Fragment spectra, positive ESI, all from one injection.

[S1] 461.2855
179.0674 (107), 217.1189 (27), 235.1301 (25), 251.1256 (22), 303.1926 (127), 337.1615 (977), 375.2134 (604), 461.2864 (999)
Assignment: C25H42NaO6+; most likely C25H42O6 as [M+Na]+. No structure assigned. (p = 0.94). It comes off at 19.3 min.
Structure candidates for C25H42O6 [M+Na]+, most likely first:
- Herboxidiene, COC(C(C)O)C(C)C1OC1(C)CC(C)C=CC=C(C)C1OC(CC(=O)O)CCC1C 0.11
- other 0.89
Peak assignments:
- 461.2864 C25H42NaO6+ (precursor)
- 375.2134 C20H32NaO5+ loss of C5H10O
- 337.1615 C16H26NaO6+
- 303.1926 C17H28NaO3+
- 179.0674 C8H12NaO3+

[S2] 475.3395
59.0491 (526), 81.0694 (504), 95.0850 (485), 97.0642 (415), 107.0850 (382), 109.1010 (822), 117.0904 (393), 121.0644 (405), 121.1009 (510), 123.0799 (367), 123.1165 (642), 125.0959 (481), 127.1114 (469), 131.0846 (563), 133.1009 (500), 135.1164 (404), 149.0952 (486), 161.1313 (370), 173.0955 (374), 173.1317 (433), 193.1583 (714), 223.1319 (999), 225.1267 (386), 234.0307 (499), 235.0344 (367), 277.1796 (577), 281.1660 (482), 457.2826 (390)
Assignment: Best ion formula, uncertain: C29H47O5+. (p = 0.80). It comes off at 19.6 min.
Peak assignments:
- 277.1796 C17H25O3+
- 225.1267 C16H17O+
- 223.1319 C13H19O3+
- 193.1583 C13H21O+
- 173.1317 C13H17+
- 173.0955 C12H13O+
- 161.1313 C12H17+
- 149.0952 C10H13O+
- 135.1164 C10H15+
- 133.1009 C10H13+
- 131.0846 C10H11+
- 127.1114 C8H15O+
- 125.0959 C8H13O+
- 123.1165 C9H15+
- 123.0799 C8H11O+
- 121.1009 C9H13+
- 121.0644 C8H9O+
- 117.0904 C6H13O2+
- 109.1010 C8H13+
- 107.0850 C8H11+
- 97.0642 C6H9O+
- 95.0850 C7H11+
- 81.0694 C6H9+
- 59.0491 C3H7O+

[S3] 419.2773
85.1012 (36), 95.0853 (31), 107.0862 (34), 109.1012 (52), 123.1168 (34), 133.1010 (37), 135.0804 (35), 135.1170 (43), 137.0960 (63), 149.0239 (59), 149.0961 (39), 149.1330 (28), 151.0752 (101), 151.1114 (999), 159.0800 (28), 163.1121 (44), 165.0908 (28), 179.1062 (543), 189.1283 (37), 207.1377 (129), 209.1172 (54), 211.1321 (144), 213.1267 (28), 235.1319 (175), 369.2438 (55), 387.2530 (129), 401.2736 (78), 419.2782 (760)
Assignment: The ion is C25H39O5+. (p = 0.99). It comes off at 19.5 min.
Peak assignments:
- 419.2782 C25H39O5+ (precursor)
- 387.2530 C24H35O4+ loss of CH4O
- 235.1319 C14H19O3+
- 211.1321 C12H19O3+
- 209.1172 C12H17O3+
- 207.1377 C13H19O2+
- 179.1062 C11H15O2+
- 163.1121 C11H15O+
- 151.1114 C10H15O+
- 151.0752 C9H11O2+
- 149.0239 C8H5O3+
- 137.0960 C9H13O+
- 135.1170 C10H15+
- 109.1012 C8H13+

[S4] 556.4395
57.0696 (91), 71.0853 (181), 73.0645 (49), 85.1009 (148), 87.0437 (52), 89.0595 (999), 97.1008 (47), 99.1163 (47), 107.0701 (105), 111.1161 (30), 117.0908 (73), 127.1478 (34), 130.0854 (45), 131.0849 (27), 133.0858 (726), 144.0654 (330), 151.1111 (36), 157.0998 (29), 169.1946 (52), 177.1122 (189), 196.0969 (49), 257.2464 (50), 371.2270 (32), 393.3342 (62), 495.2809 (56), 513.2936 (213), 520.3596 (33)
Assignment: The ion is C28H62NO9+. Likely class: Organooxygen compounds. (p = 1.00). It comes off at 19.5 min.
Peak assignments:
- 393.3342 C25H45O3+
- 257.2464 C16H33O2+
- 196.0969 C10H14NO3+
- 177.1122 C8H17O4+
- 169.1946 C12H25+
- 133.0858 C6H13O3+
- 117.0908 C6H13O2+
- 107.0701 C4H11O3+
- 99.1163 C7H15+
- 97.1008 C7H13+
- 89.0595 C4H9O2+
- 87.0437 C4H7O2+
- 85.1009 C6H13+
- 73.0645 C4H9O+
- 71.0853 C5H11+
- 57.0696 C4H9+

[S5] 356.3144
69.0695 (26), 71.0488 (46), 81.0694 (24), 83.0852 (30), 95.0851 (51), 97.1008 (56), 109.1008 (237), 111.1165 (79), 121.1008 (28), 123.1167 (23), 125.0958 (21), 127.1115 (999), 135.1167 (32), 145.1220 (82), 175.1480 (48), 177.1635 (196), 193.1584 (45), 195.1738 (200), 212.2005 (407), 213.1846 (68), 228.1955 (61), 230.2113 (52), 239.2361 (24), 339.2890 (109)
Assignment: The ion is C21H42NO3+. (p = 0.94). It comes off at 19.9 min.
Peak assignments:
- 339.2890 C21H39O3+ loss of NH3
- 230.2113 C13H28NO2+
- 228.1955 C13H26NO2+
- 213.1846 C13H25O2+
- 212.2005 C13H26NO+
- 195.1738 C13H23O+
- 193.1584 C13H21O+
- 177.1635 C13H21+
- 175.1480 C13H19+
- 145.1220 C8H17O2+
- 127.1115 C8H15O+
- 111.1165 C8H15+
- 109.1008 C8H13+
- 97.1008 C7H13+
- 95.0851 C7H11+
- 71.0488 C4H7O+

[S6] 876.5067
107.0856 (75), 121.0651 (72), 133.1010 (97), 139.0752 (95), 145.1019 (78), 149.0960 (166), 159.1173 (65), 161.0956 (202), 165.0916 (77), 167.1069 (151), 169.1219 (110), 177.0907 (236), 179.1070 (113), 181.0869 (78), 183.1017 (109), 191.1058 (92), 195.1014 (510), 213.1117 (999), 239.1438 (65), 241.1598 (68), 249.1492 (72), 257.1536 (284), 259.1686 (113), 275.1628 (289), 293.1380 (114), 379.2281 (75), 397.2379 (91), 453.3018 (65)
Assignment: Tentative: pectenotoxin 2 (C47H70O14, [M+NH4]+), CC1=CC(C)CC2(C)CCC(O2)C23CCC(C)(CC(O2)C2OC(C)(CC2=O)C(O)C2CCC4(CCCC(O4)C(C)C(=O)OC4CC(C5(O)OCCC(C)C5O)OC4C=C1)O2)O3, or a close isomer. Compound class: Phenylpropanoids and polyketides / Macrolides and analogues. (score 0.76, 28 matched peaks). It comes off at 19.1 min.
Peak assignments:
- 293.1380 C16H21O5+
- 275.1628 C17H23O3+
- 259.1686 C17H23O2+
- 257.1536 C17H21O2+
- 213.1117 C11H17O4+
- 195.1014 C11H15O3+
- 191.1058 C12H15O2+
- 183.1017 C10H15O3+
- 179.1070 C11H15O2+
- 177.0907 C11H13O2+
- 169.1219 C10H17O2+
- 167.1069 C10H15O2+
- 165.0916 C10H13O2+
- 161.0956 C11H13O+
- 159.1173 C12H15+
- 149.0960 C10H13O+
- 139.0752 C8H11O2+
- 133.1010 C10H13+

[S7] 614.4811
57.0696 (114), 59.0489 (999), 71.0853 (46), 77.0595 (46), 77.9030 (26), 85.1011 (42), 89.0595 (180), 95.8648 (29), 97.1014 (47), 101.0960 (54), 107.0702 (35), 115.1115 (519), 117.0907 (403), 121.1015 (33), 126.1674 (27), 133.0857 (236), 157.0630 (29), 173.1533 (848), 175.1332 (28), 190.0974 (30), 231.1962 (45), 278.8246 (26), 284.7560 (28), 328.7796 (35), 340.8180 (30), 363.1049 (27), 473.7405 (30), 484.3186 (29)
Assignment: C31H68NO10+; most likely C31H64O10 as [M+NH4]+. No structure assigned. Likely class: Organooxygen compounds. (p = 0.92). It comes off at 19.5 min.
Structure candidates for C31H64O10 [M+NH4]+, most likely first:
- CCCCOCC(C)OCC(C)OCC(C)OCC(C)OCC(C)OCC(C)OCC(C)OCC(C)OCC(C)O 0.46
- CCCCOC(C)COC(C)COC(C)COC(C)COC(C)COC(C)COC(C)COC(C)COC(C)CO 0.09
- other 0.45
Peak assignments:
- 173.1533 C10H21O2+
- 133.0857 C6H13O3+
- 117.0907 C6H13O2+
- 115.1115 C7H15O+
- 101.0960 C6H13O+
- 97.1014 C7H13+
- 89.0595 C4H9O2+
- 85.1011 C6H13+
- 77.0595 C3H9O2+
- 71.0853 C5H11+
- 59.0489 C3H7O+
- 57.0696 C4H9+

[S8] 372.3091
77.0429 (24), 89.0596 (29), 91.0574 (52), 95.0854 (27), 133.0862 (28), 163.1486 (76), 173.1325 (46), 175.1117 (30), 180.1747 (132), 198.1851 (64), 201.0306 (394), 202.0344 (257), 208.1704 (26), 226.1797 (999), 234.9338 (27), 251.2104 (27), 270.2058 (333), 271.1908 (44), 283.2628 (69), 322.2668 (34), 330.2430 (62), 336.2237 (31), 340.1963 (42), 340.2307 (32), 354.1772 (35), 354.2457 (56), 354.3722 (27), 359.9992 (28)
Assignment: The ion is C21H42NO4+. (p = 0.98). It comes off at 19.0 min.
Peak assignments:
- 283.2628 C18H35O2+ loss of C3H7NO2
- 270.2058 C15H28NO3+
- 226.1797 C13H24NO2+
- 198.1851 C12H24NO+
- 180.1747 C12H22N+
- 173.1325 C13H17+
- 163.1486 C12H19+

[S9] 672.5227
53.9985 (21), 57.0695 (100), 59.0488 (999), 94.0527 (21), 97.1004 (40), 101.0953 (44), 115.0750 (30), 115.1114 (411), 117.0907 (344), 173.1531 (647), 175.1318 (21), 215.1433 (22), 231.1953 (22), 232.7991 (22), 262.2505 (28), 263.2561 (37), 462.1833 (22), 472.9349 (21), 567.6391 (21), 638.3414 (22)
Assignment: C34H74NO11+; most likely C34H70O11 as [M+NH4]+. No structure assigned. Likely class: Organooxygen compounds. (p = 0.95). It comes off at 19.9 min.
Structure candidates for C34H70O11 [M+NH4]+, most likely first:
- CCCCOC(C)COC(C)COC(C)COC(C)COC(C)COC(C)COC(C)COC(C)COC(C)COC(C)CO 0.20
- CCCCOCC(C)OCC(C)OCC(C)OCC(C)OCC(C)OCC(C)OCC(C)OCC(C)OCC(C)OCC(C)O (in silico) 0.18
- other 0.62
Peak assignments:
- 173.1531 C10H21O2+
- 117.0907 C6H13O2+
- 115.1114 C7H15O+
- 101.0953 C6H13O+
- 59.0488 C3H7O+
- 57.0695 C4H9+

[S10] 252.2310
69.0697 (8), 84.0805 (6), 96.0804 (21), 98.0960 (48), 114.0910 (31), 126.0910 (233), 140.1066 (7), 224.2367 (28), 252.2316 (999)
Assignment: The ion is C16H30NO+. (p = 0.98). It comes off at 19.7 min.
Structure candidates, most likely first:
- CCCCCC=CCCCNCCCCCC(=O)O as [M+H-H2O]+ (in silico) 0.06
- 1-[(E)-dec-1-enyl]azepan-2-one, CCCCCCCCC=CN1CCCCCC1=O as [M+H]+ 0.05
- other 0.89
Peak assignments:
- 252.2316 C16H30NO+ (precursor)
- 224.2367 C15H30N+ loss of CO
- 126.0910 C7H12NO+
- 114.0910 C6H12NO+
- 98.0960 C6H12N+
- 96.0804 C6H10N+

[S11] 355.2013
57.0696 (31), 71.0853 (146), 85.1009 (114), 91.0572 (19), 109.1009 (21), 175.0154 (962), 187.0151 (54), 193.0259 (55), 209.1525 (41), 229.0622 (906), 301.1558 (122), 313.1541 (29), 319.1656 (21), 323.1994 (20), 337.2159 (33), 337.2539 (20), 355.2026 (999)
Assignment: C19H32O4P+; most likely C19H31O4P as [M+H]+. No structure assigned. Likely class: Organic phosphoric acids and derivatives. (p = 0.90). It comes off at 19.4 min.
Peak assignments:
- 355.2026 C19H32O4P+ (precursor)
- 301.1558 C15H26O4P+ loss of C4H6
- 229.0622 C10H14O4P+
- 187.0151 C7H8O4P+
- 175.0154 C6H8O4P+
- 85.1009 C6H13+
- 71.0853 C5H11+

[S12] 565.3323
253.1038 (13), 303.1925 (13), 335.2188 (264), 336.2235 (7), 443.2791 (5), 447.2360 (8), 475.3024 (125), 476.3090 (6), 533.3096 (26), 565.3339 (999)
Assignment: C29H50NaO9+; most likely C29H50O9 as [M+Na]+. No structure assigned. (p = 0.98). It comes off at 19.2 min.
Peak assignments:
- 565.3339 C29H50NaO9+ (precursor)
- 475.3024 C26H44NaO6+ loss of C3H6O3
- 335.2188 C18H32NaO4+
- 303.1925 C17H28NaO3+
- 253.1038 C11H18NaO5+

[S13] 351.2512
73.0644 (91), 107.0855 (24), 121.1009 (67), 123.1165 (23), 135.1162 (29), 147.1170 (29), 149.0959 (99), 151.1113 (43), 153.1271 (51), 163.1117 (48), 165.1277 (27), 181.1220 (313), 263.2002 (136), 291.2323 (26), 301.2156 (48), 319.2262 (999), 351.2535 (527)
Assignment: C21H35O4+; most likely C21H34O4 as [M+H]+. No structure assigned. (p = 0.73). It comes off at 19.0 min.
Peak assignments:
- 351.2535 C21H35O4+ (precursor)
- 319.2262 C20H31O3+ loss of CH4O
- 301.2156 C20H29O2+ loss of CH6O2
- 263.2002 C17H27O2+ loss of C4H8O2
- 181.1220 C11H17O2+
- 163.1117 C11H15O+
- 153.1271 C10H17O+
- 151.1113 C10H15O+
- 149.0959 C10H13O+
- 121.1009 C9H13+
- 73.0644 C4H9O+

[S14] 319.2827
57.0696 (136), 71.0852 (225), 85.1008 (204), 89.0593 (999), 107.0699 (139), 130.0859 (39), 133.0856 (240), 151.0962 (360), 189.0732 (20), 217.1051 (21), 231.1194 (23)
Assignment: C18H38O4, seen as [M+H]+. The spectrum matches Triethylene Glycol Monododecyl Ether, C(COCCOCCCCCCCCCCCC)OCCO (MSI level 2). Branching and double-bond position are not determined by this spectrum. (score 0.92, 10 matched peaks). It comes off at 19.6 min.
Peak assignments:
- 151.0962 C6H15O4+
- 107.0699 C4H11O3+
- 85.1008 C6H13+
- 71.0852 C5H11+
- 57.0696 C4H9+

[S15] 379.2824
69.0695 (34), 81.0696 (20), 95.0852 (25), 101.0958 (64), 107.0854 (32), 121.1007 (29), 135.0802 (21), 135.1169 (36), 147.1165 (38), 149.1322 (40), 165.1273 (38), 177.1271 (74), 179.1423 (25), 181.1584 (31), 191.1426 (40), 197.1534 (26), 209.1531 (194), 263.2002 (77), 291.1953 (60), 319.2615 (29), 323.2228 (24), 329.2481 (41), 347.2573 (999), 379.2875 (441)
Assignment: The ion is C23H39O4+. (p = 0.99). It comes off at 19.8 min.
Peak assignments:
- 379.2875 C23H39O4+ (precursor)
- 347.2573 C22H35O3+ loss of CH4O
- 291.1953 C18H27O3+ loss of C5H12O
- 263.2002 C17H27O2+
- 209.1531 C13H21O2+
- 177.1271 C12H17O+
- 101.0958 C6H13O+

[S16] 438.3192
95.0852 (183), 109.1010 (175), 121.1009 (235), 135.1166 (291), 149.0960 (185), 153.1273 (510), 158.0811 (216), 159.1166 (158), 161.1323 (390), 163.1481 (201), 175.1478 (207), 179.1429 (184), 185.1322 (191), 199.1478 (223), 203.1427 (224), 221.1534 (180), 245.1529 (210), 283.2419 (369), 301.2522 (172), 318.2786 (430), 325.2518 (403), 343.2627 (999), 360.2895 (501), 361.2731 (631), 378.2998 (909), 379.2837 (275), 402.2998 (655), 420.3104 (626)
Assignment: The ion is C25H44NO5+. (p = 0.99). It comes off at 19.4 min.
Peak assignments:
- 420.3104 C25H42NO4+ loss of H2O
- 402.2998 C25H40NO3+ loss of 2 H2O
- 379.2837 C23H39O4+ loss of C2H5NO
- 378.2998 C23H40NO3+ loss of C2H4O2
- 361.2731 C23H37O3+ loss of C2H7NO2
- 360.2895 C23H38NO2+ loss of C2H6O3
- 343.2627 C23H35O2+ loss of C2H9NO3
- 325.2518 C23H33O+
- 318.2786 C21H36NO+
- 301.2522 C21H33O+
- 221.1534 C14H21O2+
- 203.1427 C14H19O+
- 199.1478 C15H19+
- 185.1322 C14H17+
- 179.1429 C12H19O+
- 175.1478 C13H19+
- 163.1481 C12H19+
- 161.1323 C12H17+
- 159.1166 C12H15+
- 158.0811 C7H12NO3+
- 153.1273 C10H17O+
- 149.0960 C10H13O+
- 135.1166 C10H15+
- 121.1009 C9H13+
- 109.1010 C8H13+
- 95.0852 C7H11+

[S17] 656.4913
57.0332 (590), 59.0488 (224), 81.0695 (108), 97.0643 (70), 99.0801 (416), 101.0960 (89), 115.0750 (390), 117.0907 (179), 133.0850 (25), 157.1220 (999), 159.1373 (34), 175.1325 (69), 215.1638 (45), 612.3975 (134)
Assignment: C33H70NO11+; most likely C33H66O11 as [M+NH4]+. No structure assigned. Likely class: Organooxygen compounds. (p = 0.94). It comes off at 19.0 min.
Structure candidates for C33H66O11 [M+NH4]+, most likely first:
- C=CCOCC(C)OCC(C)OCC(C)OCC(C)OCC(C)OCC(C)OCC(C)OCC(C)OCC(C)OCC(C)O (in silico) 0.10
- C=CCOC(C)COC(C)COC(C)COC(C)COC(C)COC(C)COC(C)COC(C)COC(C)COC(C)CO (in silico) 0.08
- CCC(C)(C)C(=O)OCC(C)OCC(C)OCC(C)OCC(C)OCC(C)OCC(C)OCC(C)OCC(C)OCC(C)O 0.03
- C=CCOCCCOCCCOCCCOCCCOCCCOCCCOCCCOCCCOCCCOCC(C)O 0.03
- other 0.76
Peak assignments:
- 215.1638 C12H23O3+
- 175.1325 C9H19O3+
- 157.1220 C9H17O2+
- 117.0907 C6H13O2+
- 115.0750 C6H11O2+
- 101.0960 C6H13O+
- 99.0801 C6H11O+
- 97.0643 C6H9O+
- 81.0695 C6H9+
- 59.0488 C3H7O+
- 57.0332 C3H5O+

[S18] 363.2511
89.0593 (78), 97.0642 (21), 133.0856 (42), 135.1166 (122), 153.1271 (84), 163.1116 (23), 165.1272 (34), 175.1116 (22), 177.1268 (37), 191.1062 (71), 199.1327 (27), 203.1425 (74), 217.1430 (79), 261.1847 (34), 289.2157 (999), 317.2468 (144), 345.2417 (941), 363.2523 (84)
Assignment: The ion is C22H35O4+. (p = 0.99). It comes off at 19.6 min.
Peak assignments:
- 363.2523 C22H35O4+ (precursor)
- 345.2417 C22H33O3+ loss of H2O
- 317.2468 C21H33O2+ loss of CH2O2
- 289.2157 C19H29O2+ loss of C3H6O2
- 217.1430 C11H21O4+
- 203.1425 C14H19O+
- 191.1062 C12H15O2+
- 153.1271 C10H17O+
- 135.1166 C10H15+

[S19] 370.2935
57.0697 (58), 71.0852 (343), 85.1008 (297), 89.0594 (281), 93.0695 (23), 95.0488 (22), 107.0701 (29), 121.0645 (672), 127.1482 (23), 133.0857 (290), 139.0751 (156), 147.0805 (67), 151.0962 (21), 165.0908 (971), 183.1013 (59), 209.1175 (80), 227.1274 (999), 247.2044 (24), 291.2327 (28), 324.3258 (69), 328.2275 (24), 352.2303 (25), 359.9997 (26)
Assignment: C21H40NO4+; most likely C21H36O4 as [M+NH4]+. No structure assigned. Likely class: Phenol ethers. (p = 0.97). It comes off at 19.2 min.
Structure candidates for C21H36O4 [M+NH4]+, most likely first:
- CCCCCCC(C)(C)c1ccc(OCCOCCOCCO)cc1 0.29
- other 0.71
Peak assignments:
- 227.1274 C12H19O4+
- 183.1013 C10H15O3+
- 165.0908 C10H13O2+
- 147.0805 C10H11O+
- 139.0751 C8H11O2+
- 121.0645 C8H9O+
- 85.1008 C6H13+
- 71.0852 C5H11+
- 57.0697 C4H9+

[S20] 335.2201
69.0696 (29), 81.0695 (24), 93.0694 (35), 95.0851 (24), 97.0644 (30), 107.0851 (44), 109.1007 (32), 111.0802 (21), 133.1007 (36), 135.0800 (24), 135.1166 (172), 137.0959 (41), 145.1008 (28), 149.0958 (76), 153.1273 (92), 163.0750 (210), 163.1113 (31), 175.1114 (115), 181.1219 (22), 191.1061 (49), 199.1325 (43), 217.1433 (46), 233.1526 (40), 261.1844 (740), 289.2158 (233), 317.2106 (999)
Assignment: The ion is C20H31O4+. (p = 1.00). It comes off at 19.2 min.
Peak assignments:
- 317.2106 C20H29O3+ loss of H2O
- 289.2158 C19H29O2+ loss of CH2O2
- 261.1844 C17H25O2+ loss of C3H6O2
- 233.1526 C15H21O2+
- 217.1433 C11H21O4+
- 199.1325 C11H19O3+
- 191.1061 C12H15O2+
- 175.1114 C12H15O+
- 163.0750 C10H11O2+
- 153.1273 C10H17O+
- 149.0958 C10H13O+
- 137.0959 C9H13O+
- 135.1166 C10H15+
- 107.0851 C8H11+

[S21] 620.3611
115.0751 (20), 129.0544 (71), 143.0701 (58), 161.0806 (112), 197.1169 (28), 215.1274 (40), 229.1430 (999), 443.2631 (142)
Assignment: C30H54NO12+; most likely C30H50O12 as [M+NH4]+. No structure assigned. (p = 0.97). It comes off at 19.2 min.
Peak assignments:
- 443.2631 C23H39O8+
- 229.1430 C12H21O4+
- 215.1274 C11H19O4+
- 161.0806 C7H13O4+
- 143.0701 C7H11O3+
- 129.0544 C6H9O3+

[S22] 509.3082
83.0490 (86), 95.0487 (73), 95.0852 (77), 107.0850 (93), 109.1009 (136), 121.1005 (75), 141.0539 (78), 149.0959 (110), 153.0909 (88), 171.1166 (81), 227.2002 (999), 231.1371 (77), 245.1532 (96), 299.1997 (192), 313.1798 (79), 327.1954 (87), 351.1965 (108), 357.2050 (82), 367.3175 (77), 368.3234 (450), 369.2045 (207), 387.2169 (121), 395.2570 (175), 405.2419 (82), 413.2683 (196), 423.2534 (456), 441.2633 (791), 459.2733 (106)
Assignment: C28H45O8+; most likely C28H44O8 as [M+H]+. No structure assigned. (p = 0.90). It comes off at 19.0 min.
Peak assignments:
- 459.2733 C27H39O6+ loss of CH6O2
- 441.2633 C27H37O5+ loss of CH8O3
- 423.2534 C27H35O4+ loss of CH10O4
- 413.2683 C26H37O4+ loss of C2H8O4
- 405.2419 C27H33O3+
- 395.2570 C26H35O3+
- 299.1997 C20H27O2+
- 245.1532 C16H21O2+
- 231.1371 C15H19O2+
- 227.2002 C14H27O2+
- 171.1166 C13H15+
- 153.0909 C9H13O2+
- 149.0959 C10H13O+
- 141.0539 C7H9O3+
- 121.1005 C9H13+
- 109.1009 C8H13+
- 107.0850 C8H11+
- 95.0852 C7H11+
- 95.0487 C6H7O+
- 83.0490 C5H7O+

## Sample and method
Source given for the study: environmental samples
Mass spectrometer: LTQ Orbitrap Elite
Sample: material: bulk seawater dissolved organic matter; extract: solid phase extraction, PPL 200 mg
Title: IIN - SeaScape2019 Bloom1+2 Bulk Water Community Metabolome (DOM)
Tags: Exometabolome, DOM, non-targeted Metabolomics, Ocean Community Metabolome
